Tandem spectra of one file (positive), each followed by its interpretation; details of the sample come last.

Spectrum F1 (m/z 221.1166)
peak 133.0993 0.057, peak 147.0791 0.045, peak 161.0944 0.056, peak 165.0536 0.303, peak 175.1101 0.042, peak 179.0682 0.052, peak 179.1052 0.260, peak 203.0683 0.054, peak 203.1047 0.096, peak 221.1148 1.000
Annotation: The ion is C13H17O3+. Estimated probability 1.00. Eluted at 5 s.
Peaks: m/z 133.0993 C10H13+ (loss of C3H4O3) | m/z 147.0791 C10H11O+ (loss of C3H6O2) | m/z 161.0944 C11H13O+ (loss of C2H4O2) | m/z 165.0536 C9H9O3+ (loss of C4H8) | m/z 175.1101 C12H15O+ (loss of CH2O2) | m/z 179.0682 C10H11O3+ (loss of C3H6) | m/z 179.1052 C11H15O2+ (loss of C2H2O) | m/z 203.1047 C13H15O2+ (loss of H2O) | m/z 221.1148 C13H17O3+ precursor

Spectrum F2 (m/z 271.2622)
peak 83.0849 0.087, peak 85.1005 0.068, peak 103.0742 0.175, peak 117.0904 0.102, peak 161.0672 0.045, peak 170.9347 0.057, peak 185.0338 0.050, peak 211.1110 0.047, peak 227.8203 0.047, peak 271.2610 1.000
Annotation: Ion C17H35O2+, likely [M+H]+ of C17H34O2; structure open. Estimated probability 0.97. Eluted at 7 s.
Chance of each structure for C17H34O2 [M+H]+: Ethyl pentadecanoate, CCCCCCCCCCCCCCC(=O)OCC (0.34) | Methyl hexadecanoate, CCCCCCCCCCCCCCCC(=O)OC (0.13) | something else (0.53)
Peaks: m/z 83.0849 C6H11+ | m/z 85.1005 C6H13+ | m/z 103.0742 C5H11O2+ | m/z 117.0904 C6H13O2+ | m/z 271.2610 C17H35O2+ precursor

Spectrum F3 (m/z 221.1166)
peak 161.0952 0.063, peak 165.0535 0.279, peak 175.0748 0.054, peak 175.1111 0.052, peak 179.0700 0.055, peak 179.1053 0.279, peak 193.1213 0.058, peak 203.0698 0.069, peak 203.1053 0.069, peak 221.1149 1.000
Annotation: The ion is C13H17O3+. Estimated probability 1.00. Eluted at 17 s.
Peaks: m/z 161.0952 C11H13O+ (loss of C2H4O2) | m/z 165.0535 C9H9O3+ (loss of C4H8) | m/z 175.0748 C11H11O2+ (loss of C2H6O) | m/z 175.1111 C12H15O+ (loss of CH2O2) | m/z 179.0700 C10H11O3+ (loss of C3H6) | m/z 179.1053 C11H15O2+ (loss of C2H2O) | m/z 193.1213 C12H17O2+ (loss of CO) | m/z 203.1053 C13H15O2+ (loss of H2O) | m/z 221.1149 C13H17O3+ precursor

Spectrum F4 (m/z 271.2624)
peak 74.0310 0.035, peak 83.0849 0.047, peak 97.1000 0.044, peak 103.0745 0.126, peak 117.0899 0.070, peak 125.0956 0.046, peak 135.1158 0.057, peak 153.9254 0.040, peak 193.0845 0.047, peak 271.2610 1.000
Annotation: [M+H]+ of C17H34O2: Methyl hexadecanoate, CCCCCCCCCCCCCCCC(=O)OC, or an isomer much like it. Likely class: Fatty Acyls. Estimated probability 0.92. Eluted at 20 s.
Chance of each structure for C17H34O2 [M+H]+: Methyl hexadecanoate, CCCCCCCCCCCCCCCC(=O)OC (0.92) | something else (0.08)
Peaks: m/z 83.0849 C6H11+ | m/z 97.1000 C7H13+ | m/z 103.0745 C5H11O2+ | m/z 117.0899 C6H13O2+ | m/z 125.0956 C8H13O+ | m/z 135.1158 C10H15+ | m/z 271.2610 C17H35O2+ precursor

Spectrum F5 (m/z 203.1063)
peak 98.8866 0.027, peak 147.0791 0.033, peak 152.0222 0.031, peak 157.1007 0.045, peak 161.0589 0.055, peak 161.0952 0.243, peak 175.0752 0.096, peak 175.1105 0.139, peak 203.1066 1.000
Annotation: The ion is C13H15O2+. Estimated probability 1.00. Eluted at 25 s.
Peaks: m/z 147.0791 C10H11O+ (loss of C3H4O) | m/z 157.1007 C12H13+ (loss of CH2O2) | m/z 161.0589 C10H9O2+ (loss of C3H6) | m/z 161.0952 C11H13O+ (loss of C2H2O) | m/z 175.1105 C12H15O+ (loss of CO) | m/z 203.1066 C13H15O2+ precursor

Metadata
Source given for the study: environmental samples
Acquired on: LTQ Orbitrap Elite
Material: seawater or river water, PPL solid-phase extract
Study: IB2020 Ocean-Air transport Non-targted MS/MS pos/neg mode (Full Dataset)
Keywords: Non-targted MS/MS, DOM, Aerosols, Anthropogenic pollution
